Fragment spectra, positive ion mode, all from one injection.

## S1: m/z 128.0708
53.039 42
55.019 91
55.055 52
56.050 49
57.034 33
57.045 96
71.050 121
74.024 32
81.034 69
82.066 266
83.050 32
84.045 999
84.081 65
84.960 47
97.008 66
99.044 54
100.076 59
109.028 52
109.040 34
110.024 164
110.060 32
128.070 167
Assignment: Ion formula C6H10NO2+; adduct and structure open. Observed at 1.9 min.
Annotated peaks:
  128.070 C6H10NO2+ precursor
  100.076 C5H10NO+ (CO lost)
  99.044 C5H7O2+ (CH3N lost)
  84.081 C5H10N+ (CO2 lost)
  84.045 C4H6NO+ (C2H4O lost)
  82.066 C5H8N+ (CH2O2 lost)
  81.034 C5H5O+ (CH5NO lost)
  71.050 C4H7O+ (C2H3NO lost)
  56.050 C3H6N+ (C3H4O2 lost)
  55.055 C4H7+ (C2H3NO2 lost)
  55.019 C3H3O+ (C3H7NO lost)
  53.039 C4H5+ (C2H5NO2 lost)

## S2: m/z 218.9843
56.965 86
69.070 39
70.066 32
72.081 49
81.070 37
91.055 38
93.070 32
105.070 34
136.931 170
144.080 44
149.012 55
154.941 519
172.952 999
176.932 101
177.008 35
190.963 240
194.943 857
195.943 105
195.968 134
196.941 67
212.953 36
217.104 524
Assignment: Unknown. Observed at 2.0 min.

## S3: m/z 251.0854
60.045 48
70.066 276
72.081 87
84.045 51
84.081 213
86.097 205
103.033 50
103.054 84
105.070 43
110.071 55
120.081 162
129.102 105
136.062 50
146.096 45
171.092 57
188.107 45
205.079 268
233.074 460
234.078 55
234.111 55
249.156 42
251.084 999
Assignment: Ion formula C12H15N2O2S+; adduct and structure open. Observed at 2.1 min.
Annotated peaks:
  251.084 C12H15N2O2S+ precursor
  233.074 C12H13N2OS+ (H2O lost)
  205.079 C11H13N2S+ (CH2O2 lost)
  188.107 C12H14NO+ (HNOS lost)
  171.092 C11H11N2+ (CH4O2S lost)
  146.096 C10H12N+
  120.081 C8H10N+
  105.070 C8H9+
  103.054 C8H7+
  103.033 C3H7N2S+
  84.081 C5H10N+
  84.045 C4H6NO+
  72.081 C4H10N+
  70.066 C4H8N+
  60.045 C2H6NO+

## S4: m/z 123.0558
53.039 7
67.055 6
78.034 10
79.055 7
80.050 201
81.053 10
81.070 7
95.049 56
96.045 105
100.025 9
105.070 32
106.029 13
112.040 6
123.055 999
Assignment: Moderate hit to Nicotinamide, O=C(N)c1cccnc1; C6H6N2O as [M+H]+. The formula is firmer than the structure. The isomer Isonicotinamide (NC(=O)c1ccncc1) fits about as well. (Organoheterocyclic compounds > Pyridines and derivatives). Observed at 2.1 min.
Annotated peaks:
  123.055 C6H7N2O+ precursor
  106.029 C6H4NO+ (NH3 lost)
  96.045 C5H6NO+ (HCN lost)
  80.050 C5H6N+ (HNCO lost)
  78.034 C5H4N+ (CH3NO lost)
  53.039 C4H5+ (C2H2N2O lost)

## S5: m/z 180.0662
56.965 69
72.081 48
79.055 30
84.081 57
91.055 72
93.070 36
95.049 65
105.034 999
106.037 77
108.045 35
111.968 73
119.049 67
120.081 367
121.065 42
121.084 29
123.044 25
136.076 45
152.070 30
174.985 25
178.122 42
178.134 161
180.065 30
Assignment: Ion C9H10NO3+, likely [M+H]+ of C9H9NO3; structure open. Class: Benzene and substituted derivatives. Observed at 2.1 min.
Annotated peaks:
  180.065 C9H10NO3+ precursor
  136.076 C8H10NO+ (CO2 lost)
  121.065 C8H9O+ (CHNO2 lost)
  119.049 C8H7O+ (CH3NO2 lost)
  105.034 C7H5O+ (C2H5NO2 lost)
  95.049 C6H7O+ (C3H3NO2 lost)
  91.055 C7H7+ (C2H3NO3 lost)
Structure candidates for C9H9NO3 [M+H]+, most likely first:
  Hippuric acid, O=C(O)CNC(=O)c1ccccc1 (0.40)
  not listed (0.60)

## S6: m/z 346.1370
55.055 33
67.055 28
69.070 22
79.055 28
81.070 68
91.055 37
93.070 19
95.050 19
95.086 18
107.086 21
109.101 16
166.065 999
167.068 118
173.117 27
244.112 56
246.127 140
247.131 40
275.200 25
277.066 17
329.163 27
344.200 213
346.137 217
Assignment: No confident match or formula. Observed at 2.6 min.

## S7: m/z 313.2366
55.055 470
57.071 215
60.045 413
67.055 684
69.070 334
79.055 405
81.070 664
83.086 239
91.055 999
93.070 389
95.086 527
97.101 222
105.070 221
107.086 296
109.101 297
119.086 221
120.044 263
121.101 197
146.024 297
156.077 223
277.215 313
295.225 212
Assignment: Ion formula C18H33O4+; adduct and structure open. Observed at 2.6 min.
Annotated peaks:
  277.215 C18H29O2+ (2 H2O lost)
  121.101 C9H13+
  119.086 C9H11+
  109.101 C8H13+
  107.086 C8H11+
  105.070 C8H9+
  97.101 C7H13+
  95.086 C7H11+
  93.070 C7H9+
  91.055 C7H7+
  83.086 C6H11+
  81.070 C6H9+
  79.055 C6H7+
  69.070 C5H9+
  67.055 C5H7+
  57.071 C4H9+
  55.055 C4H7+

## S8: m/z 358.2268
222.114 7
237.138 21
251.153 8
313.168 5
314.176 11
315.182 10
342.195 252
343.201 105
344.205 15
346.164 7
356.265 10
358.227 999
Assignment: No annotation. Observed at 2.7 min.

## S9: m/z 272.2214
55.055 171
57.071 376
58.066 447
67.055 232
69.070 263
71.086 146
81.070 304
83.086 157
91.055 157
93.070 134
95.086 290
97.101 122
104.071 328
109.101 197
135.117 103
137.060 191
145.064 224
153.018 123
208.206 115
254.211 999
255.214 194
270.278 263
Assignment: Ion formula C15H30NO3+; adduct and structure open. Observed at 2.7 min.
Annotated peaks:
  254.211 C15H28NO2+ (H2O lost)
  208.206 C14H26N+ (CH2O2 + H2O lost)
  137.060 C8H9O2+
  135.117 C10H15+
  109.101 C8H13+
  104.071 C4H10NO2+
  97.101 C7H13+
  95.086 C7H11+
  93.070 C7H9+
  91.055 C7H7+
  83.086 C6H11+
  81.070 C6H9+
  71.086 C5H11+
  69.070 C5H9+
  67.055 C5H7+
  58.066 C3H8N+
  57.071 C4H9+
  55.055 C4H7+

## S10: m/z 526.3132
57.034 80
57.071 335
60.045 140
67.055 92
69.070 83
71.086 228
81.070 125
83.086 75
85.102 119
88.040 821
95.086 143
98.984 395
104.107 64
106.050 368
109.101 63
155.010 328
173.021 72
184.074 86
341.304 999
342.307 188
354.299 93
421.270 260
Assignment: Lipid LPS 18:0 (C24H48NO9P, [M+H]+); chains and positions are not fixed. Observed at 2.8 min.
Annotated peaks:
  421.270 C21H42O6P+
  354.299 C21H40NO3+
  341.304 C21H41O3+
  184.074 C5H15NO4P+
  173.021 C3H10O6P+
  155.010 C3H8O5P+
  109.101 C8H13+
  106.050 C3H8NO3+
  104.107 C5H14NO+
  98.984 H4O4P+
  95.086 C7H11+
  88.040 C3H6NO2+
  85.102 C6H13+
  83.086 C6H11+
  81.070 C6H9+
  71.086 C5H11+
  69.070 C5H9+
  67.055 C5H7+
  60.045 C2H6NO+
  57.071 C4H9+
  57.034 C3H5O+

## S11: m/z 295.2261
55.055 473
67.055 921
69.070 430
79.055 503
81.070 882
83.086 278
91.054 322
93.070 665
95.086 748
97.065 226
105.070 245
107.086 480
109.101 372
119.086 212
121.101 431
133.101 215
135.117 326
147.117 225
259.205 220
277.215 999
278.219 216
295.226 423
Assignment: Ion formula C18H31O3+; adduct and structure open. Observed at 2.8 min.
Annotated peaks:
  295.226 C18H31O3+ precursor
  277.215 C18H29O2+ (H2O lost)
  259.205 C18H27O+ (2 H2O lost)
  147.117 C11H15+
  135.117 C10H15+
  133.101 C10H13+
  121.101 C9H13+
  119.086 C9H11+
  109.101 C8H13+
  107.086 C8H11+
  105.070 C8H9+
  97.065 C6H9O+
  95.086 C7H11+
  93.070 C7H9+
  91.054 C7H7+
  83.086 C6H11+
  81.070 C6H9+
  79.055 C6H7+
  69.070 C5H9+
  67.055 C5H7+
  55.055 C4H7+

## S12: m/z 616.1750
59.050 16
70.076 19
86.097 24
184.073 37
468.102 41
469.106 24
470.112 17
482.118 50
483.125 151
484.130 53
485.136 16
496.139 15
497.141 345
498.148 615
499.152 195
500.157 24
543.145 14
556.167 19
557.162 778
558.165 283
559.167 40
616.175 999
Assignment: Not annotated. Observed at 2.8 min.

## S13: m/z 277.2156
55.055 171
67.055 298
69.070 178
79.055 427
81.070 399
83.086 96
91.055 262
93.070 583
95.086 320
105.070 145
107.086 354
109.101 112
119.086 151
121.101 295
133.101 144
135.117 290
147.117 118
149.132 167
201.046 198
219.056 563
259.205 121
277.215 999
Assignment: Ion formula C18H29O2+; adduct and structure open. Observed at 2.8 min.
Annotated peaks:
  277.215 C18H29O2+ precursor
  259.205 C18H27O+ (H2O lost)
  149.132 C11H17+
  147.117 C11H15+
  135.117 C10H15+
  133.101 C10H13+
  121.101 C9H13+
  119.086 C9H11+
  109.101 C8H13+
  107.086 C8H11+
  105.070 C8H9+
  95.086 C7H11+
  93.070 C7H9+
  91.055 C7H7+
  83.086 C6H11+
  81.070 C6H9+
  79.055 C6H7+
  69.070 C5H9+
  67.055 C5H7+
  55.055 C4H7+

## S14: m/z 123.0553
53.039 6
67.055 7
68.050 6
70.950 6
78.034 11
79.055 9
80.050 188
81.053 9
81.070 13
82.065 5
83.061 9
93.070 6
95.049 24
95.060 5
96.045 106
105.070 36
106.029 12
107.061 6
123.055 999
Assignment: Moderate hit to Nicotinamide, NC(=O)c1cccnc1; C6H6N2O as [M+H]+. The formula is firmer than the structure. The isomer Isonicotinamide (NC(=O)c1ccncc1) fits about as well. Compound class: Organoheterocyclic compounds > Pyridines and derivatives. Observed at 2.8 min.
Annotated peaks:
  123.055 C6H7N2O+ precursor
  106.029 C6H4NO+ (NH3 lost)
  96.045 C5H6NO+ (HCN lost)
  95.060 C5H7N2+ (CO lost)
  80.050 C5H6N+ (HNCO lost)
  78.034 C5H4N+ (CH3NO lost)
  68.050 C4H6N+ (C2HNO lost)
  53.039 C4H5+ (C2H2N2O lost)

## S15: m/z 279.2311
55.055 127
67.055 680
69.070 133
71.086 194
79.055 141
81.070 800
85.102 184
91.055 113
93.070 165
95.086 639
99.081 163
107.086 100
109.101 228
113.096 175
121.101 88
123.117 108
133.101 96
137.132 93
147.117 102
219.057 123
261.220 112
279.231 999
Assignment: Ion formula C18H31O2+; adduct and structure open. Class: Fatty Acyls. Observed at 2.8 min.
Annotated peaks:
  279.231 C18H31O2+ precursor
  147.117 C11H15+
  137.132 C10H17+
  133.101 C10H13+
  123.117 C9H15+
  121.101 C9H13+
  113.096 C7H13O+
  109.101 C8H13+
  107.086 C8H11+
  99.081 C6H11O+
  95.086 C7H11+
  93.070 C7H9+
  91.055 C7H7+
  85.102 C6H13+
  81.070 C6H9+
  79.055 C6H7+
  71.086 C5H11+
  69.070 C5H9+
  67.055 C5H7+
  55.055 C4H7+

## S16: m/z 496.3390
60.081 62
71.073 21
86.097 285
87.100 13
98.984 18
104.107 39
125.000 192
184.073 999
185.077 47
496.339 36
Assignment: lysophosphatidylcholine; LPC 16:0; C24H50NO7P; [M+H]+. The spectrum gives chain length, not branching or attachment site. Observed at 2.9 min.
Annotated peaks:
  496.339 C24H51NO7P+ precursor
  184.073 C5H15NO4P+
  125.000 C2H6O4P+
  86.097 C5H12N+
  60.081 C3H10N+

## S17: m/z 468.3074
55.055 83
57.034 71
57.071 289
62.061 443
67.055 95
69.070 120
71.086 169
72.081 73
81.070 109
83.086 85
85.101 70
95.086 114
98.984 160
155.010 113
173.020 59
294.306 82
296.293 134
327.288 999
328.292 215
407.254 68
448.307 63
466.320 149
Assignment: Level 3: LPE 17:0 | C22H46NO7P | [M+H]+. The spectrum gives chain length, not branching or attachment site. Observed at 3.0 min.
Annotated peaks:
  407.254 C20H40O6P+ (C2H7NO lost)
  327.288 C20H39O3+
  155.010 C3H8O5P+
  98.984 H4O4P+
  95.086 C7H11+
  85.101 C6H13+
  83.086 C6H11+
  81.070 C6H9+
  72.081 C4H10N+
  71.086 C5H11+
  69.070 C5H9+
  67.055 C5H7+
  62.061 C2H8NO+
  57.071 C4H9+
  57.034 C3H5O+
  55.055 C4H7+

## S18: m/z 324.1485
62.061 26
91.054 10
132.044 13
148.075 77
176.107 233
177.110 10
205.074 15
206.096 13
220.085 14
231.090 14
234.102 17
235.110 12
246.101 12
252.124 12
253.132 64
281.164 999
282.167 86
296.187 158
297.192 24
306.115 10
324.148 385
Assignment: Not annotated. Observed at 3.0 min.

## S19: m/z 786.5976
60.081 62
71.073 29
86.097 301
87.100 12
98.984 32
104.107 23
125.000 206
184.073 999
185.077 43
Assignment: phosphatidylcholine; PC 36:2; C44H84NO8P; [M+H]+. Only the total of carbons and double bonds is known. Observed at 3.0 min.
Annotated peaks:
  184.073 C5H15NO4P+
  125.000 C2H6O4P+
  86.097 C5H12N+
  60.081 C3H10N+

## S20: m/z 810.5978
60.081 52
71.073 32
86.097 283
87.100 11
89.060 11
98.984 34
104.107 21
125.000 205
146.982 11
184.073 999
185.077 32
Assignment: Level 3: PC 38:4 | C46H84NO8P | [M+H]+. Observed at 3.1 min.
Annotated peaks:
  184.073 C5H15NO4P+
  125.000 C2H6O4P+
  86.097 C5H12N+
  60.081 C3H10N+

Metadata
Organism or sample type: Mus musculus
MS platform: Q Exactive Plus
Sample: strain: C3H/HeJ; health: acute Chagas disease; method: C8 column, positive mode, Q Exactive Plus; treatment: infected, vehicle (water); material: oesophagus; time: 17 days after infection
Dataset: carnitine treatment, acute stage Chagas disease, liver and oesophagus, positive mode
